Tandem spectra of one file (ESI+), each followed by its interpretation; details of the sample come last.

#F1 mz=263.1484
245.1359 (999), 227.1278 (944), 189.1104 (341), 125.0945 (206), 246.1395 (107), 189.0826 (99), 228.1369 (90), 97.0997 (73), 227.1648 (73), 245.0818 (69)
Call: C12H23O6+; most likely C12H22O6 as [M+H]+. No structure assigned. Class: Hydroxy acids and derivatives. Retention 3.0 min.
Fragment ions: m/z 97.0997 C7H13+; m/z 125.0945 C8H13O+; m/z 189.1104 C9H17O4+; m/z 227.1278 C12H19O4+; m/z 245.1359 C12H21O5+

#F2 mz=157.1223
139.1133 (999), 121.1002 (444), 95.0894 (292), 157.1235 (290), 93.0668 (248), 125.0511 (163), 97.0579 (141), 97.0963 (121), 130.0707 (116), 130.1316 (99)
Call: C9H17O2+; most likely C9H16O2 as [M+H]+. No structure assigned. Retention 3.2 min.
Chance of each structure for C9H16O2 [M+H]+: Delta-nonalactone, CCCCC1CCCC(=O)O1, p=27%; 7-propyloxepan-2-one, CCCC1CCCCC(=O)O1, p=5%; Actinol, CC1CC(O)CC(C)(C)C1=O, p=5%; something else, p=63%
Fragment ions: m/z 121.1002 C9H13+; m/z 139.1133 C9H15O+; m/z 157.1235 precursor

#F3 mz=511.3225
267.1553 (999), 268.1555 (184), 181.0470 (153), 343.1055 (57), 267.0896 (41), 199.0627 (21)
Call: Composition C26H48NaO8+; not identified further. Retention 3.0 min.
Fragment ions: m/z 181.0470 C7H10NaO4+; m/z 267.1553 C13H24NaO4+

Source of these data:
Source: Homo sapiens
Instrument: maXis
Sample metadata: material: skin swab; extract: 80% methanol; clinical group: deceased; treatment: decomposition of donor body outdoors; method: reverse phase C18, positive ESI, maXis II
Title: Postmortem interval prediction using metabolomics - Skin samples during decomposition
